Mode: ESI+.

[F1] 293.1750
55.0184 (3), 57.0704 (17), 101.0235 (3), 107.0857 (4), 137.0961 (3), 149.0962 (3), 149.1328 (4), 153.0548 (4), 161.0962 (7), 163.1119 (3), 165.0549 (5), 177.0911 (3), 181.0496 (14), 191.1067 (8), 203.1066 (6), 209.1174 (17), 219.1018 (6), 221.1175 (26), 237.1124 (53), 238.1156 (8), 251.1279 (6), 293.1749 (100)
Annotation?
The ion is C17H25O4+. RT 5.1 min.
Peak formulas, by exact mass: 55.0184 C3H3O+ | 57.0704 C4H9+ | 101.0235 C4H5O3+ loss of C13H20O | 107.0857 C8H11+ loss of C9H14O4 | 137.0961 C9H13O+ loss of C8H12O3 | 149.0962 C10H13O+ loss of C7H12O3 | 149.1328 C11H17+ loss of C6H8O4 | 153.0548 C8H9O3+ loss of C9H16O | 161.0962 C11H13O+ loss of C6H12O3 | 163.1119 C11H15O+ loss of C6H10O3 | 165.0549 C9H9O3+ loss of C8H16O | 177.0911 C11H13O2+ loss of C6H12O2 | 181.0496 C9H9O4+ loss of C8H16 | 191.1067 C12H15O2+ loss of C5H10O2 | 203.1066 C13H15O2+ loss of C4H10O2 | 209.1174 C12H17O3+ loss of C5H8O | 219.1018 C13H15O3+ loss of C4H10O | 221.1175 C13H17O3+ loss of C4H8O | 237.1124 C13H17O4+ loss of C4H8 | 251.1279 C14H19O4+ loss of C3H6 | 293.1749 precursor

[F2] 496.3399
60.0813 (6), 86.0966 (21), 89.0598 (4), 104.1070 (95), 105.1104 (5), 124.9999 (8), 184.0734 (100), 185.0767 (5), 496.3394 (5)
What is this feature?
[M+H]+ of LPC 16:0, C24H50NO7P (rule-based lipid annotation). RT 5.2 min.
Peak formulas, by exact mass: 60.0813 C3H10N+ | 86.0966 C5H12N+ | 104.1070 C5H14NO+ | 124.9999 C2H6O4P+ | 184.0734 C5H15NO4P+ | 496.3394 precursor

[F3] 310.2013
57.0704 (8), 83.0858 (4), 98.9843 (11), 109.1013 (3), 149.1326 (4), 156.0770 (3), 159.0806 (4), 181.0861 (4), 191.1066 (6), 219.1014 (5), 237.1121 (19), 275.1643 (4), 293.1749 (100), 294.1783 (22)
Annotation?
C17H28NO4+; most likely C17H24O4 as [M+NH4]+. No structure assigned. RT 5.2 min.
Peak formulas, by exact mass: 57.0704 C4H9+ | 191.1066 C12H15O2+ loss of C5H13NO2 | 237.1121 C13H17O4+ loss of C4H11N | 293.1749 C17H25O4+ loss of NH3

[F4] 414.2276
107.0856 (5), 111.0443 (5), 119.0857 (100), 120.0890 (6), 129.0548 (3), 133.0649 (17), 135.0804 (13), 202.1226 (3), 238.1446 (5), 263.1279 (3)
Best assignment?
C24H32NO5+; most likely C24H28O5 as [M+NH4]+. No structure assigned. RT 5.2 min.
Peak formulas, by exact mass: 107.0856 C8H11+ | 111.0443 C6H7O2+ | 119.0857 C9H11+ | 133.0649 C9H9O+ | 135.0804 C9H11O+ | 238.1446 C13H20NO3+ loss of C11H12O2

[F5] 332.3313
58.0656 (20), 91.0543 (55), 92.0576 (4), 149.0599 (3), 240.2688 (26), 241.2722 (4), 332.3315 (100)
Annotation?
The ion is C23H42N+. Class: Benzene and substituted derivatives. RT 5.2 min.
Peak formulas, by exact mass: 58.0656 C3H8N+ | 91.0543 C7H7+ | 240.2688 C16H34N+ loss of C7H8 | 332.3315 precursor

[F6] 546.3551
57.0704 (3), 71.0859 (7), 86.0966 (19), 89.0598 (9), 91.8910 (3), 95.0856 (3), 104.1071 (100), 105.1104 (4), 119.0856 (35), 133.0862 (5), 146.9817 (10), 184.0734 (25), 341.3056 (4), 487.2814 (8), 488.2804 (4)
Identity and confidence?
C26H54NO7P, [M+Na]+: LPC 18:0 or an isomer (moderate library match). (lysophosphatidylcholine). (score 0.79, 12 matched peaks). RT 5.3 min.
Peak formulas, by exact mass: 57.0704 C4H9+ | 71.0859 C5H11+ | 86.0966 C5H12N+ | 95.0856 C7H11+ | 104.1071 C5H14NO+ | 146.9817 C2H5NaO4P+ | 341.3056 C21H41O3+ | 487.2814 C23H45NaO7P+ loss of C3H9N

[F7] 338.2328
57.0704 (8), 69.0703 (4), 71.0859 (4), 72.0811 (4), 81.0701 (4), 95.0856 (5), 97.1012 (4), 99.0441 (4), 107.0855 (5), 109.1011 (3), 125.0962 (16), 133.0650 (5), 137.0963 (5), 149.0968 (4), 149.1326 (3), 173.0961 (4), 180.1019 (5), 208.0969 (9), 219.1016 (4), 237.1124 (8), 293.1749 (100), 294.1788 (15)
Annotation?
The ion is C19H32NO4+. RT 5.3 min.
Peak formulas, by exact mass: 57.0704 C4H9+ | 69.0703 C5H9+ | 71.0859 C5H11+ | 95.0856 C7H11+ | 99.0441 C5H7O2+ | 107.0855 C8H11+ | 125.0962 C8H13O+ | 133.0650 C9H9O+ | 137.0963 C9H13O+ | 173.0961 C12H13O+ loss of C7H19NO3 | 180.1019 C10H14NO2+ loss of C9H18O2 | 208.0969 C11H14NO3+ loss of C8H18O | 237.1124 C13H17O4+ loss of C6H15N | 293.1749 C17H25O4+ loss of C2H7N

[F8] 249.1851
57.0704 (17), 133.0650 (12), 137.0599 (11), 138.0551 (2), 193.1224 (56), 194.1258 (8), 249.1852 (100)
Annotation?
C16H25O2+; most likely C16H24O2 as [M+H]+. No structure assigned. RT 5.3 min.
Peak formulas, by exact mass: 57.0704 C4H9+ loss of C12H16O2 | 133.0650 C9H9O+ loss of C7H16O | 137.0599 C8H9O2+ loss of C8H16 | 193.1224 C12H17O2+ loss of C4H8 | 249.1852 precursor
Possible structures for C16H24O2 [M+H]+ (probability): 3',5'-Bis(tert-butyl)-4'-hydroxyacetophenone, CC(=O)c1cc(C(C)(C)C)c(O)c(C(C)(C)C)c1 0.43 | 1-(3,5-dibutyl-4-hydroxyphenyl)ethanone, CCCCc1cc(C(C)=O)cc(CCCC)c1O 0.03 | something else 0.54

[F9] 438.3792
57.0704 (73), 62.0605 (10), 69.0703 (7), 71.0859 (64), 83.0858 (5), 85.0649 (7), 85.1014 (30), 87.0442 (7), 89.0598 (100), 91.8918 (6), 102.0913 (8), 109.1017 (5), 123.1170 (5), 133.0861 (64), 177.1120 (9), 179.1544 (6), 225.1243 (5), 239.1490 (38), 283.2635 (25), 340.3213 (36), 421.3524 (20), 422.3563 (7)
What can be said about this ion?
The ion is C23H52NO6+. Class: Organooxygen compounds. RT 5.3 min.
Peak formulas, by exact mass: 57.0704 C4H9+ | 69.0703 C5H9+ | 71.0859 C5H11+ | 83.0858 C6H11+ | 85.0649 C5H9O+ | 85.1014 C6H13+ | 87.0442 C4H7O2+ | 109.1017 C8H13+ | 123.1170 C9H15+ | 239.1490 C10H23O6+ loss of C13H29N | 340.3213 C21H42NO2+ loss of C2H10O4 | 421.3524 C23H49O6+ loss of NH3

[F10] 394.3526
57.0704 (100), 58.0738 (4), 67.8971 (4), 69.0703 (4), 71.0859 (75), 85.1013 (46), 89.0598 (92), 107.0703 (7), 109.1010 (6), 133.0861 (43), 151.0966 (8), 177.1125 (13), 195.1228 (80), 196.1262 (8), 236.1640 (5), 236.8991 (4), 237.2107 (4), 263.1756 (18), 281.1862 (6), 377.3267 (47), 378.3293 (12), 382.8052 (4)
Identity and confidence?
C21H48NO5+; most likely C21H44O5 as [M+NH4]+. No structure assigned. Class: Organooxygen compounds. RT 5.3 min.
Peak formulas, by exact mass: 57.0704 C4H9+ | 69.0703 C5H9+ | 71.0859 C5H11+ | 85.1013 C6H13+ | 107.0703 C4H11O3+ | 109.1010 C8H13+ | 151.0966 C6H15O4+ | 195.1228 C8H19O5+ loss of C13H29N | 377.3267 C21H45O5+ loss of NH3
Possible structures for C21H44O5 [M+NH4]+ (probability): 2-[2-[2-(2-tridecoxyethoxy)ethoxy]ethoxy]ethanol, CCCCCCCCCCCCCOCCOCCOCCOCCO 0.30 | 2-[2-[2-[2-(11-methyldodecoxy)ethoxy]ethoxy]ethoxy]ethanol, CC(C)CCCCCCCCCCOCCOCCOCCOCCO 0.05 | something else 0.65

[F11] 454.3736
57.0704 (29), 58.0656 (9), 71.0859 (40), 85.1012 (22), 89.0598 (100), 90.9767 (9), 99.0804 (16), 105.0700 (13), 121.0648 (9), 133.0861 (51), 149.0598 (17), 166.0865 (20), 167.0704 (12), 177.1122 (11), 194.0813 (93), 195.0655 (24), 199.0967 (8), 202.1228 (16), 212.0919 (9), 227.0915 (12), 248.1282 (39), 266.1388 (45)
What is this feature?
The ion is C23H52NO7+. Class: Organooxygen compounds. RT 5.3 min.
Peak formulas, by exact mass: 57.0704 C4H9+ | 71.0859 C5H11+ | 85.1012 C6H13+ | 89.0598 C4H9O2+ | 99.0804 C6H11O+ | 105.0700 C8H9+ | 121.0648 C8H9O+ | 133.0861 C6H13O3+ | 149.0598 C9H9O2+ | 166.0865 C9H12NO2+ | 167.0704 C9H11O3+ | 177.1122 C8H17O4+ | 199.0967 C10H15O4+

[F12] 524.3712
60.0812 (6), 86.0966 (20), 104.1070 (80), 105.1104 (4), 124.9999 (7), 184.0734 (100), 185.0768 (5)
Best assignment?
Lipid: LPC 18:0 (C26H54NO7P, [M+H]+). RT 5.4 min.
Peak formulas, by exact mass: 60.0812 C3H10N+ | 86.0966 C5H12N+ | 104.1070 C5H14NO+ | 124.9999 C2H6O4P+ | 184.0734 C5H15NO4P+

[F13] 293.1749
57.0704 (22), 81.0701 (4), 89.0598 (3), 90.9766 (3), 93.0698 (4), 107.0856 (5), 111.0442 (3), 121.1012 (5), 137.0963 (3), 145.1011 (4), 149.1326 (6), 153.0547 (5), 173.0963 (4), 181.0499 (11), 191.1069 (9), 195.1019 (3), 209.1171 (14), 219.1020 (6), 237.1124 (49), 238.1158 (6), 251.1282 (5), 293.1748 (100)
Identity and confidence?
The ion is C17H25O4+. RT 5.5 min.
Peak formulas, by exact mass: 57.0704 C4H9+ | 81.0701 C6H9+ | 93.0698 C7H9+ | 107.0856 C8H11+ loss of C9H14O4 | 111.0442 C6H7O2+ loss of C11H18O2 | 121.1012 C9H13+ loss of C8H12O4 | 137.0963 C9H13O+ loss of C8H12O3 | 145.1011 C11H13+ loss of C6H12O4 | 149.1326 C11H17+ loss of C6H8O4 | 153.0547 C8H9O3+ loss of C9H16O | 173.0963 C12H13O+ loss of C5H12O3 | 181.0499 C9H9O4+ loss of C8H16 | 191.1069 C12H15O2+ loss of C5H10O2 | 195.1019 C11H15O3+ loss of C6H10O | 209.1171 C12H17O3+ loss of C5H8O | 219.1020 C13H15O3+ loss of C4H10O | 237.1124 C13H17O4+ loss of C4H8 | 251.1282 C14H19O4+ loss of C3H6 | 293.1748 precursor

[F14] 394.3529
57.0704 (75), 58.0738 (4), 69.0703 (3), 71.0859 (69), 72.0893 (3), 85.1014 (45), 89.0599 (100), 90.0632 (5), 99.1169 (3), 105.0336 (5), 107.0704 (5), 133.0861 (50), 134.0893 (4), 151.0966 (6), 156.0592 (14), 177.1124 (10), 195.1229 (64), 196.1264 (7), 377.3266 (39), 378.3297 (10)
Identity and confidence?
C21H48NO5+; most likely C21H44O5 as [M+NH4]+. No structure assigned. Class: Organooxygen compounds. RT 5.5 min.
Peak formulas, by exact mass: 57.0704 C4H9+ | 71.0859 C5H11+ | 85.1014 C6H13+ | 107.0704 C4H11O3+ | 151.0966 C6H15O4+ | 195.1229 C8H19O5+ loss of C13H29N | 377.3266 C21H45O5+ loss of NH3
Possible structures for C21H44O5 [M+NH4]+ (probability): 2-[2-[2-(2-tridecoxyethoxy)ethoxy]ethoxy]ethanol, CCCCCCCCCCCCCOCCOCCOCCOCCO 0.30 | 2-[2-[2-[2-(11-methyldodecoxy)ethoxy]ethoxy]ethoxy]ethanol, CC(C)CCCCCCCCCCOCCOCCOCCOCCO 0.05 | something else 0.65

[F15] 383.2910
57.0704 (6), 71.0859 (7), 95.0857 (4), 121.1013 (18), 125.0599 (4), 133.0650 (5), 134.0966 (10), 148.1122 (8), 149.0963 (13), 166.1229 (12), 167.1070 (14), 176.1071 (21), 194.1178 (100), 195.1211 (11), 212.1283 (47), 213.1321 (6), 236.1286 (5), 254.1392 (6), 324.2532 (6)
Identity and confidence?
C21H39N2O4+; most likely C21H35NO4 as [M+NH4]+. No structure assigned. RT 5.5 min.
Peak formulas, by exact mass: 57.0704 C4H9+ | 71.0859 C5H11+ | 95.0857 C7H11+ | 121.1013 C9H13+ | 133.0650 C9H9O+ | 134.0966 C9H12N+ | 148.1122 C10H14N+ | 149.0963 C10H13O+ | 166.1229 C10H16NO+ | 167.1070 C10H15O2+ | 176.1071 C11H14NO+ | 194.1178 C11H16NO2+ loss of C10H23NO2 | 212.1283 C11H18NO3+ loss of C10H21NO | 254.1392 C13H20NO4+ loss of C8H19N | 324.2532 C19H34NO3+ loss of C2H5NO

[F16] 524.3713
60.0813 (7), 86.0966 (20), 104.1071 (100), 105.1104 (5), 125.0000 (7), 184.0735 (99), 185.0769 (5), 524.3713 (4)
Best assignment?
Fragments are those of a lysophosphatidylcholine. Mass fits LPC 18:0, C26H54NO7P, as [M+H]+. RT 5.6 min.
Peak formulas, by exact mass: 60.0813 C3H10N+ | 86.0966 C5H12N+ | 104.1071 C5H14NO+ | 125.0000 C2H6O4P+ | 184.0735 C5H15NO4P+ | 524.3713 precursor

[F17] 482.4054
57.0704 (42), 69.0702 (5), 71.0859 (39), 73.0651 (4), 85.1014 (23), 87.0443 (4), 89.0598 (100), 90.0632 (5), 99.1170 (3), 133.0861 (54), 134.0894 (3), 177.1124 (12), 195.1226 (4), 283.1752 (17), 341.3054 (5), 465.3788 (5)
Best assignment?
C25H56NO7+; most likely C25H52O7 as [M+NH4]+. No structure assigned. Class: Organooxygen compounds. RT 5.6 min.
Peak formulas, by exact mass: 57.0704 C4H9+ | 69.0702 C5H9+ | 71.0859 C5H11+ | 85.1014 C6H13+ | 87.0443 C4H7O2+ | 195.1226 C8H19O5+ | 283.1752 C12H27O7+ loss of C13H29N | 465.3788 C25H53O7+ loss of NH3
Possible structures for C25H52O7 [M+NH4]+ (probability): CCCCCCCCCCCCCOCCOCCOCCOCCOCCOCCO 0.30 | CC(C)CCCCCCCCCCOCCOCCOCCOCCOCCOCCO 0.11 | something else 0.59

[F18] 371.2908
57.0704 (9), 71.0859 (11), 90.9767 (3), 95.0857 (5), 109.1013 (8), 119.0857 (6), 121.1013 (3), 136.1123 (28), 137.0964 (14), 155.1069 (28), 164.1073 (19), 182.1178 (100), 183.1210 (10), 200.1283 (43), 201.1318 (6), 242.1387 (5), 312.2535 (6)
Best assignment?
C20H39N2O4+; most likely C20H35NO4 as [M+NH4]+. No structure assigned. Class: Fatty Acyls. RT 5.7 min.
Peak formulas, by exact mass: 57.0704 C4H9+ | 71.0859 C5H11+ | 95.0857 C7H11+ | 109.1013 C8H13+ | 119.0857 C9H11+ | 136.1123 C9H14N+ | 137.0964 C9H13O+ | 155.1069 C9H15O2+ | 164.1073 C10H14NO+ | 182.1178 C10H16NO2+ loss of C10H23NO2 | 200.1283 C10H18NO3+ loss of C10H21NO | 242.1387 C12H20NO4+ loss of C8H19N | 312.2535 C18H34NO3+ loss of C2H5NO

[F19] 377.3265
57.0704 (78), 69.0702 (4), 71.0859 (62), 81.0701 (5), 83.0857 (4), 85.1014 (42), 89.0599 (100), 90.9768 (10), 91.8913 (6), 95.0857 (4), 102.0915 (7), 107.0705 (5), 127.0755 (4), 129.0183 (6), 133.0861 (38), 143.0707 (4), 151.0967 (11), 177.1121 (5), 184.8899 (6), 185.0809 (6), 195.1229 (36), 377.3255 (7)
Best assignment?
The ion is C21H45O5+. Class: Organooxygen compounds. RT 5.7 min.
Peak formulas, by exact mass: 57.0704 C4H9+ | 69.0702 C5H9+ | 71.0859 C5H11+ | 81.0701 C6H9+ | 83.0857 C6H11+ | 85.1014 C6H13+ | 95.0857 C7H11+ | 107.0705 C4H11O3+ | 127.0755 C7H11O2+ | 143.0707 C7H11O3+ | 151.0967 C6H15O4+ | 195.1229 C8H19O5+ loss of C13H26 | 377.3255 precursor

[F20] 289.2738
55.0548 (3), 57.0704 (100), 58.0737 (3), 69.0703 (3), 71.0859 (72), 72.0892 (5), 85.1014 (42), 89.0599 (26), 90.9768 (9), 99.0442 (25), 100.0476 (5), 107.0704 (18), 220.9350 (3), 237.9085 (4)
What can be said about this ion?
C17H37O3+; most likely C17H36O3 as [M+H]+. No structure assigned. Class: Organooxygen compounds. RT 5.7 min.
Peak formulas, by exact mass: 57.0704 C4H9+ | 71.0859 C5H11+ | 85.1014 C6H13+ | 107.0704 C4H11O3+ loss of C13H26
Possible structures for C17H36O3 [M+H]+ (probability): 2-(2-tridecoxyethoxy)ethanol, CCCCCCCCCCCCCOCCOCCO 0.27 | something else 0.73

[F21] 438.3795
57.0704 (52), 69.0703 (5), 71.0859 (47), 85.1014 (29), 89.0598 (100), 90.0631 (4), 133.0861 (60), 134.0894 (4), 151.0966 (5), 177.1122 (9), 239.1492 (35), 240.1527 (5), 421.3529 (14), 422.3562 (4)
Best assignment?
C23H52NO6+; most likely C23H48O6 as [M+NH4]+. No structure assigned. Class: Organooxygen compounds. RT 5.7 min.
Peak formulas, by exact mass: 57.0704 C4H9+ | 69.0703 C5H9+ | 71.0859 C5H11+ | 85.1014 C6H13+ | 151.0966 C6H15O4+ | 239.1492 C10H23O6+ loss of C13H29N | 421.3529 C23H49O6+ loss of NH3
Possible structures for C23H48O6 [M+NH4]+ (probability): 2-[2-[2-[2-(2-tridecoxyethoxy)ethoxy]ethoxy]ethoxy]ethanol, CCCCCCCCCCCCCOCCOCCOCCOCCOCCO 0.30 | something else 0.70

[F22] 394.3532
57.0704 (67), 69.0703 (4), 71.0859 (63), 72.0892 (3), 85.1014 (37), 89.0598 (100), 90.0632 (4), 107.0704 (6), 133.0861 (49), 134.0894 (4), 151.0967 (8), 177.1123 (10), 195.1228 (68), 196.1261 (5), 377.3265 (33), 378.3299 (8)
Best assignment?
C21H48NO5+; most likely C21H44O5 as [M+NH4]+. No structure assigned. Class: Organooxygen compounds. RT 5.7 min.
Peak formulas, by exact mass: 57.0704 C4H9+ | 69.0703 C5H9+ | 71.0859 C5H11+ | 85.1014 C6H13+ | 107.0704 C4H11O3+ | 151.0967 C6H15O4+ | 195.1228 C8H19O5+ loss of C13H29N | 377.3265 C21H45O5+ loss of NH3
Possible structures for C21H44O5 [M+NH4]+ (probability): 2-[2-[2-(2-tridecoxyethoxy)ethoxy]ethoxy]ethanol, CCCCCCCCCCCCCOCCOCCOCCOCCO 0.30 | 2-[2-[2-[2-(11-methyldodecoxy)ethoxy]ethoxy]ethoxy]ethanol, CC(C)CCCCCCCCCCOCCOCCOCCOCCO 0.05 | something else 0.65

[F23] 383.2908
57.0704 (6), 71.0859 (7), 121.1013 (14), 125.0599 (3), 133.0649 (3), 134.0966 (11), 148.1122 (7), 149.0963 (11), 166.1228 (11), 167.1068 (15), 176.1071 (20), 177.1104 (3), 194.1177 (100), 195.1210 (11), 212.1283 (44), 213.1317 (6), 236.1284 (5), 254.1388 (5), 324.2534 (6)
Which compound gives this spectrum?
Level 3: related to the [M+NH4]+ ion of a known compound, CC(=O)OCCc1ccc(OCC(O)CNC(C)(C)C)cc1, with +C4H8 (+56.0626 Da). That gives C21H35NO4 ([M+NH4]+). The link is tentative. RT 5.7 min.
Peak formulas, by exact mass: 57.0704 C4H9+ | 121.1013 C9H13+ | 125.0599 C7H9O2+ | 134.0966 C9H12N+ | 148.1122 C10H14N+ | 149.0963 C10H13O+ | 166.1228 C10H16NO+ | 167.1068 C10H15O2+ | 176.1071 C11H14NO+ | 194.1177 C11H16NO2+ loss of C10H23NO2 | 212.1283 C11H18NO3+ loss of C10H21NO | 324.2534 C19H34NO3+ loss of C2H5NO

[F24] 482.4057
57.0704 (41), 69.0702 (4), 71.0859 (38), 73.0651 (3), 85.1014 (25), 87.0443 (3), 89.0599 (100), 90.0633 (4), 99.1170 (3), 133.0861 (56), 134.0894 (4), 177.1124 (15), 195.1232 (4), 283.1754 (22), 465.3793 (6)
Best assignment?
C25H56NO7+; most likely C25H52O7 as [M+NH4]+. No structure assigned. Class: Organooxygen compounds. RT 5.8 min.
Peak formulas, by exact mass: 57.0704 C4H9+ | 71.0859 C5H11+ | 85.1014 C6H13+ | 283.1754 C12H27O7+ loss of C13H29N | 465.3793 C25H53O7+ loss of NH3
Possible structures for C25H52O7 [M+NH4]+ (probability): CCCCCCCCCCCCCOCCOCCOCCOCCOCCOCCO 0.30 | CC(C)CCCCCCCCCCOCCOCCOCCOCCOCCOCCO 0.11 | something else 0.59

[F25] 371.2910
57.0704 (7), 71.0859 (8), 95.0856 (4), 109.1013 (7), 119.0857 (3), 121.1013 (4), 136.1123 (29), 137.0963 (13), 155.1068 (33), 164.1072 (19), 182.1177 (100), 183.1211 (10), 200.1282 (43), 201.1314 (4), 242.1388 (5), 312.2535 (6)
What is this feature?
C20H39N2O4+; most likely C20H35NO4 as [M+NH4]+. No structure assigned. Class: Fatty Acyls. RT 5.8 min.
Peak formulas, by exact mass: 57.0704 C4H9+ | 71.0859 C5H11+ | 95.0856 C7H11+ | 109.1013 C8H13+ | 121.1013 C9H13+ | 136.1123 C9H14N+ | 137.0963 C9H13O+ | 155.1068 C9H15O2+ | 164.1072 C10H14NO+ | 182.1177 C10H16NO2+ loss of C10H23NO2 | 200.1282 C10H18NO3+ loss of C10H21NO | 242.1388 C12H20NO4+ loss of C8H19N | 312.2535 C18H34NO3+ loss of C2H5NO

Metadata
Sample origin: Mus musculus
Mass spectrometer: Q Exactive
Method: C18 positive mode DDA Q Exactive
Title: Maternal Infant Mouse Antibiotics
